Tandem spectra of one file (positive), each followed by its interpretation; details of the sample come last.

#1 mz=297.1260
(56.0500,37.0) <C3H6N+>,
(61.0111,10.1) <C2H5S+>,
(70.0654,18.4) <C4H8N+>,
(72.0812,7.4) <C4H10N+>,
(84.0809,12.2) <C5H10N+>,
(86.0966,16.9) <C5H12N+>,
(104.0529,100.0) <C4H10NS+>,
(120.0808,21.9) <C8H10N+>,
(123.0917,13.7),
(136.0758,8.4),
(166.0865,12.1) <C9H12NO2+>,
(261.1472,7.4),
(278.1749,8.3),
(297.1266,29.8) <precursor>
ID: [M+H]+ of C14H20N2O3S. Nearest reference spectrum H-Met-Phe-OH, CSCCC(N)C(=O)NC(Cc1ccccc1)C(=O)O; the fit is partial, so an isomer is as likely. (Organic acids and derivatives > Carboxylic acids and derivatives). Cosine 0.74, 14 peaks. tR 2.0 min.

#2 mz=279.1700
(57.0704,2.2),
(70.0655,2.8) <C4H8N+>,
(84.0810,2.6) <C5H10N+>,
(86.0966,11.5) <C5H12N+>,
(120.0809,100.0) <C8H10N+>,
(121.0842,10.1),
(132.1019,5.2) <C6H14NO2+>,
(149.0235,8.9),
(233.1659,3.5) <C14H21N2O+ (CH2O2 lost)>,
(279.1707,7.2) <precursor>
ID: Putatively H-Phe-Leu-OH (C15H22N2O3, [M+H]+): CC(C)CC(NC(=O)C(N)Cc1ccccc1)C(=O)O Alternative with the same formula: Phenylalanylisoleucine (CCC(C)C(NC(=O)C(N)Cc1ccccc1)C(=O)O). Belongs to Carboxylic acids and derivatives. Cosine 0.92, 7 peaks. tR 2.0 min.

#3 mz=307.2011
(55.0548,2.7),
(70.0655,4.1) <C4H8N+>,
(72.0811,2.9),
(83.0857,5.3) <C6H11+>,
(84.0810,3.4),
(86.0965,7.0) <C5H12N+>,
(122.0964,30.4) <C8H12N+>,
(126.0913,8.0) <C7H12NO+>,
(164.1071,10.3) <C10H14NO+>,
(182.1177,100.0) <C10H16NO2+>,
(183.1215,11.4),
(247.1805,19.8) <C15H23N2O+ (C2H4O2 lost)>,
(248.1847,2.8),
(307.2009,12.8) <precursor>
ID: Ion formula probably C17H27N2O3+. tR 2.0 min.

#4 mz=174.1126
(69.0703,10.7) <C5H9+>,
(86.0966,100.0) <C5H12N+ (C3H4O3 lost)>,
(87.0998,4.8),
(95.0855,4.9) <C7H11+ (CH5NO3 lost)>,
(122.0194,15.7),
(128.1071,26.1) <C7H14NO+ (CH2O2 lost)>,
(128.1434,60.9),
(129.1470,4.3),
(132.0037,6.6),
(132.1020,32.3) <C6H14NO2+ (C2H2O lost)>,
(134.0600,9.1),
(146.0602,7.2),
(150.0143,31.2),
(156.1021,35.6) <C8H14NO2+ (H2O lost)>
ID: Likely formula C8H15NO3 ([M+H]+, ion C8H16NO3+). tR 2.0 min.
Candidates for C8H15NO3 [M+H]+, with the chance of each: 0.11 N-acetyl-l-leucine, CC(=O)NC(CC(C)C)C(=O)O | 0.08 N-acetyl-d-norleucine, CCCCC(NC(C)=O)C(=O)O | 0.04 N-Acetyl-allo-isoleucine, CCC(C)C(NC(C)=O)C(=O)O | 0.77 none of these

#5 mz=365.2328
(81.0701,12.4) <C6H9+>,
(86.0965,9.1),
(95.0856,10.2) <C7H11+>,
(107.0855,9.5) <C8H11+>,
(133.1012,9.1) <C10H13+>,
(159.1170,9.6) <C12H15+>,
(251.1791,18.5) <C19H23+>,
(252.1855,8.8),
(293.1892,10.5) <C21H25O+ (H8O4 lost)>,
(311.1998,100.0) <C21H27O2+ (3 H2O lost)>,
(312.2031,23.9),
(329.2109,31.1) <C21H29O3+ (2 H2O lost)>,
(330.2142,8.8),
(365.2332,49.3) <precursor>
ID: Composition C21H33O5+; not identified further. tR 2.1 min.

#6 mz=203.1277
(57.0340,21.8) <C3H5O+>,
(67.0546,9.8) <C5H7+>,
(69.0702,14.7) <C5H9+>,
(71.0494,24.1) <C4H7O+>,
(79.0544,24.8) <C6H7+>,
(81.0700,11.4) <C6H9+>,
(93.0699,27.5) <C7H9+>,
(97.0648,24.9) <C6H9O+>,
(105.0699,15.2) <C8H9+ (C2H10O4 lost)>,
(107.0855,100.0) <C8H11+ (C2H8O4 lost)>,
(121.1011,51.9),
(131.0855,17.3) <C10H11+ (H8O4 lost)>,
(149.0961,81.7) <C10H13O+ (3 H2O lost)>,
(167.1067,32.9) <C10H15O2+ (2 H2O lost)>
ID: Likely formula C10H18O4 ([M+H]+, ion C10H19O4+). tR 2.1 min.

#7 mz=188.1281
(69.0702,3.2),
(83.0856,3.8),
(95.0855,6.1) <C7H11+ (C2H7NO3 lost)>,
(96.0444,4.5) <C5H6NO+ (C4H12O2 lost)>,
(96.0808,4.0),
(110.0601,8.1) <C6H8NO+ (C3H10O2 lost)>,
(110.0964,39.2) <C7H12N+ (C2H6O3 lost)>,
(138.0913,100.0) <C8H12NO+ (CH6O2 lost)>,
(139.0947,10.0),
(140.1069,12.1) <C8H14NO+ (CH4O2 lost)>,
(156.1020,40.4) <C8H14NO2+ (CH4O lost)>,
(157.1055,4.5),
(170.1176,58.7) <C9H16NO2+ (H2O lost)>,
(171.1210,7.3)
ID: Likely formula C9H17NO3 ([M+H]+, ion C9H18NO3+). tR 2.1 min.

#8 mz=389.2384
(70.0655,13.6) <C4H8N+>,
(72.0811,13.8) <C4H10N+>,
(83.0857,9.2) <C6H11+>,
(84.0811,9.9) <C5H10N+>,
(86.0965,100.0) <C5H12N+>,
(126.0913,28.2) <C7H12NO+>,
(129.1022,7.1) <C6H13N2O+>,
(164.0707,17.1) <C9H10NO2+>,
(173.1285,75.7) <C8H17N2O2+>,
(182.0814,11.5) <C9H12NO3+>,
(189.1234,45.7) <C8H17N2O3+>,
(201.1234,37.0) <C9H17N2O3+>,
(210.0763,7.6) <C10H12NO4+>,
(246.0972,20.7) <C10H16NO6+>
ID: Likely formula C17H32N4O6 ([M+H]+, ion C17H33N4O6+). Likely class: Polypeptides. tR 2.1 min.
Candidates for C17H32N4O6 [M+H]+, with the chance of each: 0.12 CC(C)CC(NC(=O)C(N)CO)C(=O)NC(CC(C)C)C(=O)NCC(=O)O (in silico) | 0.03 CCC(C)C(NC(=O)C(N)CO)C(=O)NC(CC(C)C)C(=O)NCC(=O)O (in silico) | 0.85 none of these

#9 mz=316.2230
(70.0655,4.5) <C4H8N+>,
(81.0700,3.2),
(84.0809,3.4),
(86.0965,89.3) <C5H12N+>,
(87.0998,4.0),
(132.1019,6.5) <C6H14NO2+>,
(133.1009,3.7),
(149.0598,4.7) <C9H9O2+>,
(157.1336,100.0) <C8H17N2O+>,
(158.1373,8.3),
(159.1169,4.0),
(185.1285,31.5) <C9H17N2O2+>,
(253.1947,4.0),
(299.1989,6.4)
ID: Likely formula C15H29N3O4 ([M+H]+, ion C15H30N3O4+). tR 2.2 min.
Candidates for C15H29N3O4 [M+H]+, with the chance of each: 0.08 Ala-Ile-Ile, CCC(C)C(NC(=O)C(NC(=O)C(C)N)C(C)CC)C(=O)O | 0.06 Ala-Ile-Leu, CCC(C)C(NC(=O)C(C)N)C(=O)NC(CC(C)C)C(=O)O | 0.05 Ala-Leu-Ile, CCC(C)C(NC(=O)C(CC(C)C)NC(=O)C(C)N)C(=O)O | 0.03 Ala-Leu-Leu, CC(C)CC(NC(=O)C(CC(C)C)NC(=O)C(C)N)C(=O)O | 0.78 none of these

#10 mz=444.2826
(70.0655,38.1) <C4H8N+>,
(72.0811,36.0) <C4H10N+>,
(84.0809,12.3) <C5H10N+>,
(86.0966,81.7) <C5H12N+>,
(89.0710,44.9) <C3H9N2O+>,
(110.0713,26.6) <C5H8N3+>,
(132.1019,11.3) <C6H14NO2+>,
(136.0756,14.7) <C8H10NO+>,
(158.0925,10.1) <C6H12N3O2+>,
(166.0500,11.2) <C8H8NO3+>,
(183.0763,39.6) <C8H11N2O3+>,
(200.1028,100.0) <C8H14N3O3+>,
(245.1859,24.0) <C12H25N2O3+>,
(313.1859,14.5) <C14H25N4O4+>
ID: Likely formula C20H37N5O6 ([M+H]+, ion C20H38N5O6+). tR 2.2 min.

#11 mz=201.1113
(69.0338,13.4) <C4H5O+>,
(93.0700,18.4) <C7H9+>,
(95.0856,59.4) <C7H11+>,
(109.1012,39.3) <C8H13+ (C2H4O4 lost)>,
(119.0855,21.4) <C9H11+ (CH6O4 lost)>,
(128.9507,65.5),
(135.9454,22.4),
(137.0961,100.0) <C9H13O+ (CH2O2 + H2O lost)>,
(139.0753,29.2) <C8H11O2+ (C2H6O2 lost)>,
(146.9613,36.6),
(155.1067,63.7) <C9H15O2+ (CH2O2 lost)>,
(158.9614,26.1),
(165.0910,55.0) <C10H13O2+ (2 H2O lost)>,
(183.1016,50.7) <C10H15O3+ (H2O lost)>
ID: Composition C10H17O4+; not identified further. tR 2.2 min.

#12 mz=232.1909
(55.0547,12.0) <C4H7+>,
(72.0811,58.3) <C4H10N+>,
(84.0808,12.8) <C5H10N+>,
(86.0965,18.4) <C5H12N+>,
(88.0758,6.8) <C4H10NO+>,
(101.0597,13.3) <C5H9O2+>,
(112.0757,29.2) <C6H10NO+>,
(114.1277,13.2) <C7H16N+>,
(126.0912,5.9) <C7H12NO+>,
(130.0862,8.1) <C6H12NO2+>,
(186.1124,10.2),
(196.1694,11.6) <C12H22NO+ (2 H2O lost)>,
(214.1802,29.7) <C12H24NO2+ (H2O lost)>,
(232.1908,100.0) <precursor>
ID: Likely formula C12H25NO3 ([M+H]+, ion C12H26NO3+). tR 2.2 min.

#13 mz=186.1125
(55.0547,3.7),
(83.0492,2.2),
(83.0856,10.3) <C6H11+>,
(126.0912,100.0) <C7H12NO+ (C2H4O2 lost)>,
(127.0947,8.2),
(168.1018,3.1),
(186.1124,42.4) <precursor>
ID: Composition C9H16NO3+; not identified further. tR 2.2 min.

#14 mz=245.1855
(55.0547,5.2) <C4H7+>,
(72.0811,100.0) <C4H10N+>,
(73.0843,4.5),
(86.0965,51.2) <C5H12N+>,
(100.0757,4.6) <C5H10NO+>,
(126.0914,3.9),
(132.1018,4.9) <C6H14NO2+>,
(146.1176,65.5) <C7H16NO2+ (C5H9NO lost)>,
(147.1214,4.7),
(152.0707,6.8),
(163.1119,3.1),
(185.1648,4.4) <C10H21N2O+ (C2H4O2 lost)>,
(191.1062,3.4),
(245.1863,9.8) <precursor>
ID: Composition C12H25N2O3+; not identified further. Likely class: Carboxylic acids and derivatives. May be an in-source fragment of scan 10. tR 2.2 min.

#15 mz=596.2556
(70.0654,10.4) <C4H8N+>,
(72.0810,8.5) <C4H10N+>,
(86.0966,14.7) <C5H12N+>,
(120.0806,8.4) <C8H10N+>,
(126.0219,100.0) <C2H8NO3S+>,
(159.1162,12.2) <C12H15+>,
(161.1324,12.8) <C12H17+>,
(208.0643,8.2) <C7H14NO4S+>,
(335.2358,14.1) <C24H31O+>,
(353.2469,9.7) <C24H33O2+>,
(417.2101,11.2),
(460.2511,12.8) <C22H38NO9+>,
(542.2220,6.7) <C26H40NO7S2+ (3 H2O lost)>,
(560.2336,11.8) <C26H42NO8S2+ (2 H2O lost)>
ID: Likely formula C26H45NO10S2 ([M+H]+, ion C26H46NO10S2+). Likely class: Steroids and steroid derivatives. tR 2.2 min.

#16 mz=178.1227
(58.0656,18.4) <C3H8N+>,
(59.0495,2.8) <C3H7O+>,
(91.0543,10.2) <C7H7+ (C4H9NO lost)>,
(119.0491,40.2) <C8H7O+ (C3H9N lost)>,
(119.0854,3.6) <C9H11+ (C2H5NO lost)>,
(120.0524,3.1),
(123.0916,4.9),
(128.9507,4.8),
(132.0806,3.5) <C9H10N+ (C2H6O lost)>,
(133.1011,3.1) <C10H13+ (CH3NO lost)>,
(146.9613,3.8),
(149.0232,4.9),
(161.0958,2.3) <C11H13O+ (NH3 lost)>,
(178.1226,100.0) <precursor>
ID: Composition C11H16NO+; not identified further. tR 2.3 min.
Candidates for C11H16NO [M]+, with the chance of each: 0.16 (2-formylphenyl)methyl-trimethylazanium, C[N+](C)(C)Cc1ccccc1C=O | 0.09 trimethyl(phenacyl)azanium, C[N+](C)(C)CC(=O)c1ccccc1 | 0.06 (3-formylphenyl)methyl-trimethylazanium, C[N+](C)(C)Cc1cccc(C=O)c1 | 0.69 none of these

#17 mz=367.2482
(81.0690,25.0) <C6H9+>,
(95.0855,27.1) <C7H11+>,
(105.0699,24.1) <C8H9+>,
(107.0855,26.2) <C8H11+>,
(133.1011,24.6) <C10H13+>,
(145.1011,30.2) <C11H13+>,
(147.1168,34.9) <C11H15+>,
(159.1169,18.6) <C12H15+>,
(295.2049,39.7) <C21H27O+ (H8O4 lost)>,
(313.2152,63.7) <C21H29O2+ (3 H2O lost)>,
(331.2264,100.0) <C21H31O3+ (2 H2O lost)>,
(332.2296,25.1),
(349.2376,22.8) <C21H33O4+ (H2O lost)>,
(367.2484,26.8) <precursor>
ID: Likely formula C21H34O5 ([M+H]+, ion C21H35O5+). Likely class: Steroids and steroid derivatives. tR 2.3 min.
Candidates for C21H34O5 [M+H]+, with the chance of each: 0.36 Cortolone, CC12CCC(O)CC1CCC1C2C(=O)CC2(C)C1CCC2(O)C(O)CO | 0.03 CC12CC(=O)C3C(CCC4C(O)C(O)CCC43C)C1CCC2C(O)CO (in silico) | 0.61 none of these

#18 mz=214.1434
(55.0547,13.9) <C4H7+>,
(83.0857,35.1) <C6H11+>,
(107.0856,5.6) <C8H11+>,
(109.1011,7.8) <C8H13+>,
(121.1012,4.2),
(126.0913,100.0) <C7H12NO+ (C4H8O2 lost)>,
(127.0949,8.3),
(133.1012,11.9) <C10H13+ (CH7NO3 lost)>,
(149.0960,4.5) <C10H13O+ (CH7NO2 lost)>,
(151.1119,16.7) <C10H15O+ (CH5NO2 lost)>,
(160.1122,6.7) <C11H14N+ (3 H2O lost)>,
(187.1231,16.9),
(196.1333,14.1) <C11H18NO2+ (H2O lost)>,
(214.1440,15.6) <precursor>
ID: Composition C11H20NO3+; not identified further. tR 2.3 min.

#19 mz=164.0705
(55.0547,3.3),
(57.0704,7.1),
(73.0651,5.4),
(89.0598,7.4),
(91.0543,2.7),
(105.0336,4.5) <C7H5O+ (C2H5NO lost)>,
(116.9662,6.4),
(119.0856,3.2),
(136.0757,100.0) <C8H10NO+ (CO lost)>,
(137.0792,9.4),
(139.9821,16.0),
(140.0703,2.9),
(141.9784,3.2),
(164.0706,37.6) <precursor>
ID: Composition C9H10NO2+; not identified further. tR 2.3 min.
Candidates for C9H11NO3 [M+H-H2O]+, with the chance of each: 0.15 Tyrosine, NC(Cc1ccc(O)cc1)C(=O)O | 0.85 none of these

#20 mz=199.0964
(67.0546,7.6) <C5H7+>,
(79.0544,11.2) <C6H7+>,
(81.0700,10.0) <C6H9+>,
(83.0493,14.3) <C5H7O+>,
(97.0284,21.8) <C5H5O2+>,
(107.0855,81.0) <C8H11+ (C2H4O4 lost)>,
(108.0888,8.1),
(111.0440,73.1) <C6H7O2+ (C4H8O2 lost)>,
(125.0961,18.6) <C8H13O+ (C2H2O3 lost)>,
(129.0545,16.3) <C6H9O3+ (C4H6O lost)>,
(135.0804,14.7) <C9H11O+ (CH2O2 + H2O lost)>,
(153.0910,100.0) <C9H13O2+ (CH2O2 lost)>,
(154.0944,10.8),
(181.0858,28.8) <C10H13O3+ (H2O lost)>
ID: Composition C10H15O4+; not identified further. tR 2.4 min.

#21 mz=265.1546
(55.0548,5.4) <C4H7+>,
(56.9653,2.7),
(72.0811,100.0) <C4H10N+>,
(73.0844,4.7),
(75.0266,16.1),
(118.0321,7.3),
(120.0808,11.2) <C8H10N+>,
(135.0802,2.6),
(146.0634,15.9),
(152.0707,8.2),
(166.0865,15.5) <C9H12NO2+ (C5H9NO lost)>,
(200.0735,5.4),
(247.0948,2.8),
(248.0769,4.6)
ID: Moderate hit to Valylphenylalanine, O=C(O)C(Cc1ccccc1)NC(=O)C(N)C(C)C; C14H20N2O3 as [M+H]+. The formula is firmer than the structure. Belongs to Carboxylic acids and derivatives. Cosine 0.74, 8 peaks. tR 2.4 min.

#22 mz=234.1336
(71.0495,6.6) <C4H7O+>,
(101.0597,10.2) <C5H9O2+>,
(107.0855,20.7) <C8H11+>,
(109.1012,15.2) <C8H13+>,
(111.0440,45.2) <C6H7O2+>,
(125.0961,4.6) <C8H13O+>,
(129.0546,19.0) <C6H9O3+>,
(147.0652,9.9) <C6H11O4+ (C4H9NO lost)>,
(153.0910,28.3) <C9H13O2+ (CH7NO3 lost)>,
(181.0859,100.0) <C10H13O3+ (2 H2O + NH3 lost)>,
(182.0893,14.1),
(199.0964,67.6) <C10H15O4+ (H2O + NH3 lost)>,
(200.0998,9.3),
(217.1083,7.2) <C10H17O5+ (NH3 lost)>
ID: Likely formula C10H16O5 ([M+NH4]+, ion C10H20NO5+). tR 2.4 min.

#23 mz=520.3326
(70.0655,2.4),
(86.0965,2.9),
(87.0442,8.0) <C4H7O2+>,
(89.0598,100.0) <C4H9O2+ (piece *CCOCCO)>,
(90.0631,3.8),
(131.0704,2.8) <C6H11O3+>,
(133.0859,61.9) <C6H13O3+ (piece *CCOCCOCCO)>,
(134.0893,3.5),
(177.1122,17.3) <C8H17O4+ (piece *CCOCCOCCOCCO)>,
(221.1387,2.7) <C10H21O5+ (piece *CCOCCOCCOCCOCCO)>,
(447.3470,2.4),
(503.3060,6.0) <C22H47O12+ (NH3 lost)>
ID: [M+NH4]+ of undecaethylene glycol (C22H46O12); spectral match. OCCOCCOCCOCCOCCOCCOCCOCCOCCOCCOCCO A positional isomer or stereoisomer could give the same spectrum. Class: Organic oxygen compounds > Organooxygen compounds. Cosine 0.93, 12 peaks. tR 2.4 min.

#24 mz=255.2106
(81.0701,21.8) <C6H9+>,
(83.0857,9.3) <C6H11+>,
(95.0856,6.8) <C7H11+>,
(105.0699,8.3) <C8H9+>,
(109.1012,9.3) <C8H13+>,
(119.0856,8.0) <C9H11+>,
(121.1012,13.0),
(133.1012,11.8) <C10H13+>,
(135.1168,17.9) <C10H15+>,
(145.1012,17.2) <C11H13+>,
(147.1168,17.0) <C11H15+>,
(159.1170,22.1) <C12H15+ (C7H12 lost)>,
(173.1326,37.9) <C13H17+ (C6H10 lost)>,
(255.2107,100.0) <precursor>
ID: Composition C19H27+; not identified further. Likely class: Steroids and steroid derivatives. tR 2.4 min.

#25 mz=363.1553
(57.0704,7.5) <C4H9+>,
(86.0966,6.8) <C5H12N+>,
(120.0808,5.7) <C8H10N+>,
(149.0234,6.5) <C8H5O3+>,
(152.0707,40.0) <C8H10NO2+>,
(166.0864,46.7) <C9H12NO2+>,
(194.0813,100.0) <C10H12NO3+>,
(195.0850,11.7),
(275.1388,9.5) <C15H19N2O3+ (C3H4O3 lost)>,
(303.1336,8.9) <C16H19N2O4+ (C2H4O2 lost)>,
(317.1492,5.8) <C17H21N2O4+ (CH2O2 lost)>,
(327.1945,5.5),
(345.1433,12.0) <C18H21N2O5+ (H2O lost)>,
(363.1551,12.7) <precursor>
ID: Ion formula probably C18H23N2O6+. tR 2.4 min.

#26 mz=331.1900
(81.0700,13.3) <C6H9+>,
(105.0699,11.2) <C8H9+>,
(145.1013,13.8) <C11H13+>,
(189.1274,19.0) <C13H17O+>,
(207.1170,18.3),
(209.1325,14.0) <C16H17+>,
(221.1328,13.1) <C17H17+>,
(249.1639,100.0) <C19H21+ (CH6O4 lost)>,
(250.1672,24.1),
(267.1743,74.1) <C19H23O+ (CH2O2 + H2O lost)>,
(268.1775,20.2),
(295.1690,37.7) <C20H23O2+ (2 H2O lost)>,
(313.1793,39.3) <C20H25O3+ (H2O lost)>,
(313.2155,15.7)
ID: Composition C20H27O4+; not identified further. tR 2.4 min.

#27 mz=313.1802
(111.0441,12.3) <C6H7O2+>,
(120.0808,18.5),
(145.1012,10.8) <C11H13+>,
(183.1168,9.1) <C14H15+>,
(189.1274,28.2) <C13H17O+>,
(207.1169,19.0) <C16H15+>,
(209.1325,13.1) <C16H17+>,
(221.1327,14.4) <C17H17+ (C3H8O3 lost)>,
(249.1637,100.0) <C19H21+ (CH2O2 + H2O lost)>,
(250.1673,23.3),
(267.1741,64.8) <C19H23O+ (CH2O2 lost)>,
(268.1774,13.7),
(295.1693,35.7) <C20H23O2+ (H2O lost)>,
(313.1814,66.8) <precursor>
ID: The ion is best explained as C20H25O3+. May be an in-source fragment of scan 26. tR 2.4 min.

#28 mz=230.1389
(55.0548,15.5) <C4H7+>,
(56.9653,8.5),
(70.0655,10.0) <C4H8N+>,
(83.0857,20.4) <C6H11+>,
(112.0757,14.5) <C6H10NO+>,
(124.1120,9.7) <C8H14N+>,
(126.0914,46.3) <C7H12NO+>,
(152.1071,9.7) <C9H14NO+ (C2H6O3 lost)>,
(166.1227,16.5) <C10H16NO+ (CH2O2 + H2O lost)>,
(170.0809,10.1) <C8H12NO3+ (C3H8O lost)>,
(194.1175,100.0) <C11H16NO2+ (2 H2O lost)>,
(195.1207,14.0),
(212.1281,40.3) <C11H18NO3+ (H2O lost)>,
(230.1395,12.2) <precursor>
ID: Likely formula C11H19NO4 ([M+H]+, ion C11H20NO4+). tR 2.5 min.

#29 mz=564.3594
(73.0651,2.2) <C4H9O+>,
(87.0442,9.9) <C4H7O2+>,
(89.0598,100.0) <C4H9O2+ (piece *CCOCCO)>,
(90.0630,3.1),
(131.0703,3.8) <C6H11O3+>,
(133.0859,60.0) <C6H13O3+ (piece *CCOCCOCCO)>,
(134.0892,3.7),
(175.0962,2.1) <C8H15O4+>,
(177.1122,18.1) <C8H17O4+ (piece *CCOCCOCCOCCO)>,
(221.1384,2.6) <C10H21O5+ (piece *CCOCCOCCOCCOCCO)>,
(447.3466,2.6),
(547.3326,4.0) <C24H51O13+ (NH3 lost)>
ID: Level 2: dodecaethylene glycol | C24H50O13 | [M+NH4]+ | OCCOCCOCCOCCOCCOCCOCCOCCOCCOCCOCCOCCO. Compound class: Organic oxygen compounds / Organooxygen compounds. tR 2.5 min.

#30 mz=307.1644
(81.0700,3.9),
(124.0757,7.6) <C7H10NO+>,
(126.0913,5.0) <C7H12NO+>,
(136.0757,10.3) <C8H10NO+>,
(138.0913,32.4) <C8H12NO+>,
(152.0706,16.8) <C8H10NO2+>,
(164.0707,100.0) <C9H10NO2+>,
(165.0742,10.8),
(170.0812,5.8) <C8H12NO3+>,
(180.1018,4.0),
(181.1054,5.1),
(182.0812,29.1) <C9H12NO3+>,
(289.1540,7.7) <C16H21N2O3+ (H2O lost)>,
(307.1625,5.3) <precursor>
ID: Composition C16H23N2O4+; not identified further. tR 2.5 min.

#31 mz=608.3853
(73.0651,2.1) <C4H9O+>,
(86.0966,2.7),
(87.0442,12.1) <C4H7O2+>,
(89.0598,100.0) <C4H9O2+>,
(90.0631,3.9),
(131.0702,3.5),
(133.0859,59.8) <C6H13O3+>,
(134.0890,3.0),
(175.0968,2.3),
(177.1121,16.7) <C8H17O4+>,
(221.1388,2.6) <C10H21O5+>,
(447.3467,2.7),
(591.3576,2.1)
ID: Level 3: C26H54O14 | [M+NH4]+ | HO-PEG13-OH or isomer | OCCOCCOCCOCCOCCOCCOCCOCCOCCOCCOCCOCCOCCO. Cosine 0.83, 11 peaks. tR 2.5 min.

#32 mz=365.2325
(81.0700,27.1) <C6H9+>,
(95.0855,24.1) <C7H11+>,
(131.0854,21.4) <C10H11+>,
(133.1010,22.1) <C10H13+>,
(145.1011,20.8) <C11H13+>,
(157.1012,21.1) <C12H13+>,
(159.1169,19.9) <C12H15+>,
(251.1790,19.1) <C19H23+>,
(253.1947,21.0) <C19H25+>,
(311.1996,100.0) <C21H27O2+ (3 H2O lost)>,
(312.2031,25.5),
(329.2107,63.2) <C21H29O3+ (2 H2O lost)>,
(347.2217,44.1) <C21H31O4+ (H2O lost)>,
(365.2328,52.9) <precursor>
ID: Composition C21H33O5+; not identified further. tR 2.5 min.

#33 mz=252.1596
(56.9653,6.1),
(81.0700,5.9) <C6H9+>,
(105.0699,4.7) <C8H9+>,
(119.0854,5.7) <C9H11+>,
(147.1167,5.6) <C11H15+>,
(171.1170,5.2) <C13H15+ (CH7NO3 lost)>,
(194.1174,6.9) <C11H16NO2+ (C3H6O lost)>,
(206.1540,41.2) <C13H20NO+ (CH2O2 lost)>,
(207.1575,6.2),
(217.1227,5.7) <C14H17O2+ (H2O + NH3 lost)>,
(234.1487,40.7) <C14H20NO2+ (H2O lost)>,
(235.1324,6.1) <C14H19O3+ (NH3 lost)>,
(235.1519,6.5),
(252.1595,100.0) <precursor>
ID: Composition C14H22NO3+; not identified further. tR 2.6 min.

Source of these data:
Organism: Rattus norvegicus
Acquired on: Q Exactive
Material: feces
Title: ONR RatStudy
MassIVE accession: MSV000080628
